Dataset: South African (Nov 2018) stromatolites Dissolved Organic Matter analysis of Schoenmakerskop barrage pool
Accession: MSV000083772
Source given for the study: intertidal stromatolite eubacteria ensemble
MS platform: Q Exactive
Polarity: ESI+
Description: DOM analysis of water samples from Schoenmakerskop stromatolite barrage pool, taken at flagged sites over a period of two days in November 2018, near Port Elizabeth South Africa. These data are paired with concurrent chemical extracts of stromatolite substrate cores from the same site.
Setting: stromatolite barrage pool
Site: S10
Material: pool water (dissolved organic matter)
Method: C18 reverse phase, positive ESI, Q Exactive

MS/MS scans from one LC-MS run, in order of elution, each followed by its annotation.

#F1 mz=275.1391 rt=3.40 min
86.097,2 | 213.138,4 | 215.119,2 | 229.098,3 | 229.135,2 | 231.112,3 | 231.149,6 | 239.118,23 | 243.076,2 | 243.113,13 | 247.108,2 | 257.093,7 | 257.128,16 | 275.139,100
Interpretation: Composition C15H19N2O3+; not identified further. Estimated probability 0.94.

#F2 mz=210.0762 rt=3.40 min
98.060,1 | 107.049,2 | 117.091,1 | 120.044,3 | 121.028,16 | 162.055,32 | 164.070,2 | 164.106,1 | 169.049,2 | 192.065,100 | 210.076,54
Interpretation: C10H12NO4+; most likely C10H11NO4 as [M+H]+. No structure assigned. Estimated probability 0.77.

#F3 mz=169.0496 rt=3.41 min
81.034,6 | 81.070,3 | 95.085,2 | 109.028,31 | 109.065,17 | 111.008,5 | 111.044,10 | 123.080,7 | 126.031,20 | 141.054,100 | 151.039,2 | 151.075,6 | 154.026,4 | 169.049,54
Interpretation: Composition C8H9O4+; not identified further. Estimated probability 1.00.

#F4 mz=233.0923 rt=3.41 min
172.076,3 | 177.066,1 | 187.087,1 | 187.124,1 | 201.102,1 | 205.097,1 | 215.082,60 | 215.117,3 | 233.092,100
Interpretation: C12H13N2O3+; most likely C12H12N2O3 as [M+H]+. No structure assigned. Estimated probability 0.84.
Structure candidates for C12H12N2O3 [M+H]+, most likely first: nalidixic acid, CCn1cc(C(=O)O)c(=O)c2ccc(C)nc21 25% | COc1ccc2nc3n(c(=O)c2c1)CCC3O 7% | something else 68%

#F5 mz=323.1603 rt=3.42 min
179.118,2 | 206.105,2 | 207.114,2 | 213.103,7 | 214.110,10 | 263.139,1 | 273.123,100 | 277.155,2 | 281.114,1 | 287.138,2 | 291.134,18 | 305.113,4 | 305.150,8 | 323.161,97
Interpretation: C16H23N2O5+; most likely C16H22N2O5 as [M+H]+. No structure assigned. Estimated probability 0.78.
Structure candidates for C16H22N2O5 [M+H]+, most likely first: Terezine C, COC1=NC(OC)(C(C)C)C(=O)NC1(O)C(O)c1ccccc1 18% | something else 82%

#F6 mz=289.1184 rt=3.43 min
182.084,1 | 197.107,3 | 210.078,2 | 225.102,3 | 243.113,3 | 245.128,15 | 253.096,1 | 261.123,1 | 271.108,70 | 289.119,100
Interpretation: Composition C15H17N2O4+; not identified further. Estimated probability 1.00.

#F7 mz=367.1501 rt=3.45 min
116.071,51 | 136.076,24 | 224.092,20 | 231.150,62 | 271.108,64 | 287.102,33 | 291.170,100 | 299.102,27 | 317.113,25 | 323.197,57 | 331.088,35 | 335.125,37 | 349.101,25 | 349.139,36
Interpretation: C17H23N2O7+; most likely C17H22N2O7 as [M+H]+. No structure assigned. Estimated probability 0.91.

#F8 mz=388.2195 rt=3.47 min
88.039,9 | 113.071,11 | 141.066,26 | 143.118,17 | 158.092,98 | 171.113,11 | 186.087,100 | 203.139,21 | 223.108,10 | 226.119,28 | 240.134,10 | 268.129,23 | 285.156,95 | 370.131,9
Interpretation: C16H30N5O6+; most likely C16H29N5O6 as [M+H]+. No structure assigned. Class: Polypeptides. Estimated probability 0.93.

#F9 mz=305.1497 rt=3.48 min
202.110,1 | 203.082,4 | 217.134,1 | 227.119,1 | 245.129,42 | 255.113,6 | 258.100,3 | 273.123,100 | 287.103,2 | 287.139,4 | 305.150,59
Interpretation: C16H21N2O4+; most likely C16H20N2O4 as [M+H]+. No structure assigned. Estimated probability 0.95.
Structure candidates for C16H20N2O4 [M+H]+, most likely first: Tomaymycin, CC=C1CC2C(OC)Nc3cc(O)c(OC)cc3C(=O)N2C1 39% | something else 61%

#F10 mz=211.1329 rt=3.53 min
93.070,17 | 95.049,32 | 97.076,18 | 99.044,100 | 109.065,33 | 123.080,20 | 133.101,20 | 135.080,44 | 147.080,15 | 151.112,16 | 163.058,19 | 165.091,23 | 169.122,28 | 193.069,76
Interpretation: Composition C12H19O3+; not identified further. Estimated probability 1.00.

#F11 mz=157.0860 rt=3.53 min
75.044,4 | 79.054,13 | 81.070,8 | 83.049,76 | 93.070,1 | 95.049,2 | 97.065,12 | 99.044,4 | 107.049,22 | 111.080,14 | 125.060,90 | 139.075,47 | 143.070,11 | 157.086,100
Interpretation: Composition C8H13O3+; not identified further. Estimated probability 1.00.

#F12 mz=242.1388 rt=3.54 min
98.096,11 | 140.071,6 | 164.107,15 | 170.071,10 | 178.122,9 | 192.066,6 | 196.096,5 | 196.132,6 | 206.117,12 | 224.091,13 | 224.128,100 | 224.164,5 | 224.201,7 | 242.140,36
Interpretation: C12H20NO4+; most likely C12H19NO4 as [M+H]+. No structure assigned. Estimated probability 0.85.

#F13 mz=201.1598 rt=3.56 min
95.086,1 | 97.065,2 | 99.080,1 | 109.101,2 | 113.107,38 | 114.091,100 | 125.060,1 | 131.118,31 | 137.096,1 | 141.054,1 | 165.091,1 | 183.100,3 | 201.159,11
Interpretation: C10H21N2O2+; most likely C10H20N2O2 as [M+H]+. No structure assigned. Estimated probability 0.98.

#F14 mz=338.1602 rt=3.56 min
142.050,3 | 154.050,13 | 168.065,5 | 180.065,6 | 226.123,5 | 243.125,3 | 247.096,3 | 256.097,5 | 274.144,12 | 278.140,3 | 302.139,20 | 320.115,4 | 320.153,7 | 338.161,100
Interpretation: C17H24NO6+; most likely C17H23NO6 as [M+H]+. No structure assigned. Estimated probability 0.88.

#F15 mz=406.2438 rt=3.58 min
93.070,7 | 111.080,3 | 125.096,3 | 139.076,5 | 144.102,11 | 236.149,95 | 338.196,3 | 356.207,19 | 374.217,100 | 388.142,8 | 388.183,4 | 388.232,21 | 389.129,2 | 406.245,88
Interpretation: Ion formula probably C19H36NO8+. Class: Fatty Acyls. Estimated probability 0.88.

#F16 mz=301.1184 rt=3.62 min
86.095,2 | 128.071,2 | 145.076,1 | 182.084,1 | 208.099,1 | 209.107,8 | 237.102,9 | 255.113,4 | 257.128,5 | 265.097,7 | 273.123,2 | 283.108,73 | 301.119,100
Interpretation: C16H17N2O4+; most likely C16H16N2O4 as [M+H]+. No structure assigned. Estimated probability 0.87.
Structure candidates for C16H16N2O4 [M+H]+, most likely first: O=C(O)CCc1ccnc(-c2cc(CCC(=O)O)ccn2)c1 6% | Nc1ccc(-c2ccc(N)c(CC(=O)O)c2)cc1CC(=O)O 4% | something else 90%

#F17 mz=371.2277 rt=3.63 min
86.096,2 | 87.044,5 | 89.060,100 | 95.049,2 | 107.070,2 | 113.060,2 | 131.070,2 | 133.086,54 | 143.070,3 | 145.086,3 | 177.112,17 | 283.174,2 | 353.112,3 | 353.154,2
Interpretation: [M+H]+ of C16H34O9: Octaethylene glycol, OCCOCCOCCOCCOCCOCCOCCOCCO. Class: Organooxygen compounds. Estimated probability 0.91.
Structure candidates for C16H34O9 [M+H]+, most likely first: Octaethylene glycol, OCCOCCOCCOCCOCCOCCOCCOCCO 91% | something else 9%

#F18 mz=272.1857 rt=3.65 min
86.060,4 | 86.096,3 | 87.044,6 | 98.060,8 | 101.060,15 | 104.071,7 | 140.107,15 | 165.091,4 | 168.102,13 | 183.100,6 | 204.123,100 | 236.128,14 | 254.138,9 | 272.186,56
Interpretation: Ion formula probably C14H26NO4+. Estimated probability 0.80.

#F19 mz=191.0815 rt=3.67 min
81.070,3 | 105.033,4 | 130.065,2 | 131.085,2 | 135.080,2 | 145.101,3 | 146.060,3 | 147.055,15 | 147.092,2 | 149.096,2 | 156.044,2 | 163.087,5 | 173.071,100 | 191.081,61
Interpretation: C10H11N2O2+; most likely C10H10N2O2 as [M+H]+. No structure assigned. Estimated probability 0.93.
Structure candidates for C10H10N2O2 [M+H]+, most likely first: 2-[(1S)-1-hydroxyethyl]-1H-quinazolin-4-one, CC(O)c1nc(O)c2ccccc2n1 13% | O=c1[nH]c2cccc3c2n1CCC3O 6% | 2-hydroxy-2,3-dihydro-1H-pyrazolo[1,2-a]indazol-5-one, O=c1c2ccccc2n2n1CC(O)C2 4% | something else 77%

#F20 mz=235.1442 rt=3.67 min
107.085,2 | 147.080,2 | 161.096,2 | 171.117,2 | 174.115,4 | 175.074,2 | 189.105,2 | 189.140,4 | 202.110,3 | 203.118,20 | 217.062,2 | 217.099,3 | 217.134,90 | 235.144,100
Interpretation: Composition C13H19N2O2+; not identified further. Estimated probability 0.98.

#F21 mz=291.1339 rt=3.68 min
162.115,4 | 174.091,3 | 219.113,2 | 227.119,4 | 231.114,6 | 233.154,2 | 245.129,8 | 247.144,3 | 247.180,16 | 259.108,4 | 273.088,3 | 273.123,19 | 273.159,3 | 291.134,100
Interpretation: Composition C15H19N2O4+; not identified further. Estimated probability 0.99.

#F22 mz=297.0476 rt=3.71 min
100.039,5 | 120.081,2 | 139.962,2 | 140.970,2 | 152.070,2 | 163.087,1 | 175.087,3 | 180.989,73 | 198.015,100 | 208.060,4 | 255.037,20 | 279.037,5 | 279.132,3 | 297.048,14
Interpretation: C11H13N4O2S2+; most likely C11H12N4O2S2 as [M+H]+. No structure assigned. Class: Carboxylic acids and derivatives. Estimated probability 0.88.
Structure candidates for C11H12N4O2S2 [M+H]+, most likely first: CC(=O)NCC(=O)NCc1nc(-c2nccs2)cs1 (in silico) 15% | something else 85%

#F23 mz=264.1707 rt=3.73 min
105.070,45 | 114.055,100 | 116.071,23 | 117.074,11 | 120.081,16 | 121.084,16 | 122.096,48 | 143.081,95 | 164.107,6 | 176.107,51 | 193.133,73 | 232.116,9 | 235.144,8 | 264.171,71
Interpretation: C14H22N3O2+; most likely C14H21N3O2 as [M+H]+. No structure assigned. Class: Carboxylic acids and derivatives. Estimated probability 0.99.

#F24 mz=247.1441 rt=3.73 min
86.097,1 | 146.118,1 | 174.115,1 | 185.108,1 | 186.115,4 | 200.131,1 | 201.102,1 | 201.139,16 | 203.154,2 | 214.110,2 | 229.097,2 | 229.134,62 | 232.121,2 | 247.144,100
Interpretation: Composition C14H19N2O2+; not identified further. Estimated probability 1.00.

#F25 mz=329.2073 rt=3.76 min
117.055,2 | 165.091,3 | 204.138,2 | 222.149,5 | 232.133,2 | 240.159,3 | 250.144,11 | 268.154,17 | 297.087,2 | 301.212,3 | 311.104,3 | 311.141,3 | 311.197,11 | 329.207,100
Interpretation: Ion formula probably C16H29N2O5+. Estimated probability 0.63.

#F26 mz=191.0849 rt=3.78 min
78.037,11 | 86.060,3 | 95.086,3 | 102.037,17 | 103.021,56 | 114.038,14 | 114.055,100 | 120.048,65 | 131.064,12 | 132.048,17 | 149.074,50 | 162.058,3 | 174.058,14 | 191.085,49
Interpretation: Composition C7H15N2O2S+; not identified further. Class: Carboxylic acids and derivatives. Estimated probability 1.00.

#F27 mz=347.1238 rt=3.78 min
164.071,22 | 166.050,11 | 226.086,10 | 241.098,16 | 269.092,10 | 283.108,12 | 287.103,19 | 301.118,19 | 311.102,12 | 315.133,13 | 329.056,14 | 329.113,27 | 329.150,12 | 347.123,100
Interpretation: Composition C17H19N2O6+; not identified further. Estimated probability 0.99.

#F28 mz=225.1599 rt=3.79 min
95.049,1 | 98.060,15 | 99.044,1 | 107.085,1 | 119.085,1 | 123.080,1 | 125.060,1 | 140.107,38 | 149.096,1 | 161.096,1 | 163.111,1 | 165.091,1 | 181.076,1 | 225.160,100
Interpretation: Composition C12H21N2O2+; not identified further. Estimated probability 0.99.

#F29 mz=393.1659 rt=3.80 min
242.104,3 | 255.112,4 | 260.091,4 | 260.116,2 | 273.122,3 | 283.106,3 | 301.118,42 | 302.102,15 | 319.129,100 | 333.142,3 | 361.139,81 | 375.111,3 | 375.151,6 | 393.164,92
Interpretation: Ion formula probably C19H25N2O7+. Estimated probability 0.79.

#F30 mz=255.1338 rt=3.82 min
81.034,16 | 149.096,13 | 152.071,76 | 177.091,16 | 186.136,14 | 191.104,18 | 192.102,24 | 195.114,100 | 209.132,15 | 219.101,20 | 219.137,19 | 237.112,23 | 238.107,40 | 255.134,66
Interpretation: Composition C12H19N2O4+; not identified further. Estimated probability 0.99.
Structure candidates for C12H18N2O4 [M+H]+, most likely first: NCCCNC(Cc1ccc(O)c(O)c1)C(=O)O (in silico) 12% | something else 88%

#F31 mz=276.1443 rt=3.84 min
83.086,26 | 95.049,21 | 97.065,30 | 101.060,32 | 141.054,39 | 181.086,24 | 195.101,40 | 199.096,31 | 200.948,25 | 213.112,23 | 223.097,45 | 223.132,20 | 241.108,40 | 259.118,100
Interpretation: Composition C12H22NO6+; not identified further. Estimated probability 1.00.

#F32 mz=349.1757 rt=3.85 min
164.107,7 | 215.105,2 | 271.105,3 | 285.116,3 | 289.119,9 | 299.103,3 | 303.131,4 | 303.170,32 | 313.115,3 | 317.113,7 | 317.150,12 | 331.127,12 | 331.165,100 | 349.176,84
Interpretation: Composition C18H25N2O5+; not identified further. Estimated probability 0.90.

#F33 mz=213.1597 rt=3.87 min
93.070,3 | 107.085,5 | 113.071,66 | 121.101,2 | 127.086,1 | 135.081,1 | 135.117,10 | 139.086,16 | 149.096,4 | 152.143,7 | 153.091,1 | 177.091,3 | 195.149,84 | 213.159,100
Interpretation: Composition C11H21N2O2+; not identified further. Estimated probability 1.00.
